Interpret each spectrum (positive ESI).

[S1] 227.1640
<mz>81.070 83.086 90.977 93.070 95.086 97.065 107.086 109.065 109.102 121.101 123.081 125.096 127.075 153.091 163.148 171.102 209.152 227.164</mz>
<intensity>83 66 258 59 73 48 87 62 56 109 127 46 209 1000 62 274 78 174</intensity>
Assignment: Peaks explained: 171.102 C9H15O3+, 153.091 C9H13O2+. Composition C13H23O3+; not identified further. Estimated probability 1.00. RT = 518 s

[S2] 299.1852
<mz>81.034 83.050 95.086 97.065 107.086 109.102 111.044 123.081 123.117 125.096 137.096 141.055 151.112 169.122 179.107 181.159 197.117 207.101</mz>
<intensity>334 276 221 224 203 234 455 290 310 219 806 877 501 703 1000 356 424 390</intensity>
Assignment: Fragment formulas: 179.107 C11H15O2+, 169.122 C10H17O2+, 141.055 C7H9O3+. Ion C16H27O5+, likely [M+H]+ of C16H26O5; structure open. Estimated probability 0.85. RT = 493 s

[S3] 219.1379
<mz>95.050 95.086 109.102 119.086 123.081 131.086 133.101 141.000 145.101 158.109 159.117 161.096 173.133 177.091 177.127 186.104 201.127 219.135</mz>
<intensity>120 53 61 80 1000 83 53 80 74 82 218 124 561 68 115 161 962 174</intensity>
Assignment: Fragment formulas: 201.127 C14H17O+, 177.127 C12H17O+, 173.133 C13H17+, 161.096 C11H13O+, 159.117 C12H15+, 95.050 C6H7O+. Composition C14H19O2+; not identified further. Estimated probability 1.00. RT = 501 s

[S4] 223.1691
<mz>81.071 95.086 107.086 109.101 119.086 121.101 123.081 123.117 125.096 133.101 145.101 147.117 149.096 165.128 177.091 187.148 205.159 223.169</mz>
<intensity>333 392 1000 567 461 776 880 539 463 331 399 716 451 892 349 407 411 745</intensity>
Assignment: Main product ions: 165.128 C11H17O+, 147.117 C11H15+, 109.101 C8H13+, 107.086 C8H11+. Composition C14H23O2+; not identified further. Estimated probability 1.00. RT = 515 s

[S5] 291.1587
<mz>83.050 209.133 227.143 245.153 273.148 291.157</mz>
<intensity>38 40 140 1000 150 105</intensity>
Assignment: Fragment formulas: 273.148 C17H21O3+, 245.153 C16H21O2+, 227.143 C16H19O+. Ion C17H23O4+, likely [M+H]+ of C17H22O4; structure open. Estimated probability 0.80. RT = 514 s

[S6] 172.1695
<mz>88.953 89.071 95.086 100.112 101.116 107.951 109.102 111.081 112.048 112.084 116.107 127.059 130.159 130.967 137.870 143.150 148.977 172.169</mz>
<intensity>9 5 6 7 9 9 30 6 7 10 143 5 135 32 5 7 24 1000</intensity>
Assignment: Assigned ions: 130.159 C8H20N+, 116.107 C6H14NO+, 109.102 C8H13+, 100.112 C6H14N+. Ion C10H22NO+, likely [M+H]+ of C10H21NO; structure open. Estimated probability 0.96. RT = 495 s.
Chance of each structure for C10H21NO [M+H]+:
  N,N-Dibutylacetamide, CCCCN(CCCC)C(C)=O (0.12)
  not listed (0.88)

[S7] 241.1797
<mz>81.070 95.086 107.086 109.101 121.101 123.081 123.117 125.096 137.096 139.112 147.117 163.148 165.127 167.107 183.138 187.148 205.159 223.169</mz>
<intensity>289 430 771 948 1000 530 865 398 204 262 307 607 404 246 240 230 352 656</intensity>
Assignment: Main product ions: 223.169 C14H23O2+, 123.117 C9H15+, 109.101 C8H13+, 107.086 C8H11+. Ion C14H25O3+, likely [M+H]+ of C14H24O3; structure open. Estimated probability 0.80. RT = 495 s

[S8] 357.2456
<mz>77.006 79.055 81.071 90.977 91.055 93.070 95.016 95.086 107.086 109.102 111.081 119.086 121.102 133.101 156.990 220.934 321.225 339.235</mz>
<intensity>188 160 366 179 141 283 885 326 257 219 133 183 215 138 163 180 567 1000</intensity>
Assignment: Assigned ions: 339.235 C20H35O2S+, 321.225 C20H33OS+, 95.016 C2H7O2S+, 81.071 C6H9+. Level 4: C20H37O3S+. RT = 494 s

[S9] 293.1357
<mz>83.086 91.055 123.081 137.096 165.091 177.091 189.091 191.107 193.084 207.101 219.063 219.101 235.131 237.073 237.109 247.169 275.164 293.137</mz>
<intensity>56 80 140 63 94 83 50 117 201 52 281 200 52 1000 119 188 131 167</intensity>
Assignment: Composition C14H22NaO5+; not identified further. This ion alone may not settle the call. Estimated probability 0.91. RT = 506 s

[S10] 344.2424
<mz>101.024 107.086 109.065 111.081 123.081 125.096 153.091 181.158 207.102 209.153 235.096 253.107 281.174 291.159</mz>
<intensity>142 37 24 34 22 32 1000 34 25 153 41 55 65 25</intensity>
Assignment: Main product ions: 209.153 C13H21O2+, 153.091 C9H13O2+. Composition C18H34NO5+; not identified further. Estimated probability 0.97. RT = 498 s

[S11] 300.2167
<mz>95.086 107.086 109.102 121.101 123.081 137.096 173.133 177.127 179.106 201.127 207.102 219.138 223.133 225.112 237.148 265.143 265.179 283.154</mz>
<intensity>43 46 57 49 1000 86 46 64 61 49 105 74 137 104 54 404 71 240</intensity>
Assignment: Main product ions: 223.133 C13H19O3+, 219.138 C14H19O2+. Ion C16H30NO4+, likely [M+NH4]+ of C16H26O4; structure open. Estimated probability 0.93. RT = 496 s

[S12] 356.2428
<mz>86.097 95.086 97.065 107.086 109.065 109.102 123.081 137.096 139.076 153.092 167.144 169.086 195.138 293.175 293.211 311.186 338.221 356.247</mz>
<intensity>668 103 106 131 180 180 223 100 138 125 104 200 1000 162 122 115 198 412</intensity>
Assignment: Main product ions: 293.175 C17H25O4+, 195.138 C12H19O2+, 169.086 C9H13O3+, 139.076 C8H11O2+, 109.102 C8H13+, 109.065 C7H9O+. Composition C19H34NO5+; not identified further. Estimated probability 0.98. RT = 517 s

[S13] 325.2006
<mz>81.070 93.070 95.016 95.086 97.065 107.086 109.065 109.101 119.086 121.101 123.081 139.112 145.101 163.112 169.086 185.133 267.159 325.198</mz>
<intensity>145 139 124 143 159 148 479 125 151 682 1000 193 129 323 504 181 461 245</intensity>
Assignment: Fragments: 267.159 C15H23O4+, 169.086 C9H13O3+, 163.112 C11H15O+, 139.112 C9H15O+, 109.065 C7H9O+, 97.065 C6H9O+. Composition C18H29O5+; not identified further. Estimated probability 0.99. RT = 513 s

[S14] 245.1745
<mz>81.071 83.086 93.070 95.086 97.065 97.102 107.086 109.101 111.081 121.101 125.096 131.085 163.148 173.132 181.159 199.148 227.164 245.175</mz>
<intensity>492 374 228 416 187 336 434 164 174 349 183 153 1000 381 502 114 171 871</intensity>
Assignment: Assigned ions: 181.159 C12H21O+, 163.148 C12H19+. [M+H]+ of C13H24O4. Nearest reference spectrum Brassylic acid, O=C(O)CCCCCCCCCCCC(=O)O; the fit is partial, so an isomer is as likely. Lipid shorthand: FA 13:1;O2. Branching and double-bond position are not determined by this spectrum. Class: Fatty Acyls. RT = 510 s

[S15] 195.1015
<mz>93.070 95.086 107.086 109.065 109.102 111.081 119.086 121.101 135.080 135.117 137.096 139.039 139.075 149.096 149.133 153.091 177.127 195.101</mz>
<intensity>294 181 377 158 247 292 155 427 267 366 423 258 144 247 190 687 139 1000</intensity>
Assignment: Main product ions: 153.091 C9H13O2+, 107.086 C8H11+, 93.070 C7H9+. Composition C11H15O3+; not identified further. Estimated probability 1.00. RT = 504 s

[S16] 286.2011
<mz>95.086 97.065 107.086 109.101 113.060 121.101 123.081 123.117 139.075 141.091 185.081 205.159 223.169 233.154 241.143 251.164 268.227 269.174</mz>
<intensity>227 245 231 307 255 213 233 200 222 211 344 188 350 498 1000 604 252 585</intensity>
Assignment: Fragment formulas: 241.143 C13H21O4+, 233.154 C15H21O2+, 223.169 C14H23O2+. Ion C15H28NO4+, likely [M+NH4]+ of C15H24O4; structure open. Estimated probability 0.97. RT = 509 s

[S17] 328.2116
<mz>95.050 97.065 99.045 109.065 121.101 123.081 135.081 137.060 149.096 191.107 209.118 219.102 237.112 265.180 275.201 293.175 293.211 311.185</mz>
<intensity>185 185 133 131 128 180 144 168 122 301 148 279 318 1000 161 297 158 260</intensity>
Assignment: Ion C17H30NO5+, likely [M+NH4]+ of C17H26O5; structure open. Estimated probability 0.97. RT = 501 s

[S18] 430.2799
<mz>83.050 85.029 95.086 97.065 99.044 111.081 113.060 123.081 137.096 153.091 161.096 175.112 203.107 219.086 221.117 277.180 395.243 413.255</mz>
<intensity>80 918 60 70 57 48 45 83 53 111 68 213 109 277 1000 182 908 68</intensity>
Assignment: Fragment formulas: 395.243 C22H35O6+, 221.117 C13H17O3+, 219.086 C9H15O6+, 85.029 C4H5O2+. Composition C22H40NO7+; not identified further. Estimated probability 0.91. RT = 517 s

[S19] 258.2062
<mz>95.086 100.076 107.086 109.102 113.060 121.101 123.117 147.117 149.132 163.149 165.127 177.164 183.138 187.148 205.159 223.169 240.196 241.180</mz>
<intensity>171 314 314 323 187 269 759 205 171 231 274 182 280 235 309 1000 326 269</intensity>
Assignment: Assigned ions: 240.196 C14H26NO2+, 223.169 C14H23O2+, 123.117 C9H15+, 109.102 C8H13+. Composition C14H28NO3+; not identified further. Estimated probability 1.00. RT = 503 s

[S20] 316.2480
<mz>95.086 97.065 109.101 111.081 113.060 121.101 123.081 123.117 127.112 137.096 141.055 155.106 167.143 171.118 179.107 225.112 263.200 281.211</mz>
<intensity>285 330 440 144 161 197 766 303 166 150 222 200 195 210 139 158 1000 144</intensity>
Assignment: Fragment formulas: 263.200 C17H27O2+, 109.101 C8H13+. Ion C17H34NO4+, likely [M+NH4]+ of C17H30O4; structure open. Estimated probability 0.98. RT = 515 s

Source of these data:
Mass spectrometer: Q Exactive
Sample metadata: run type: blank; method: IODA acquisition, positive mode
Project: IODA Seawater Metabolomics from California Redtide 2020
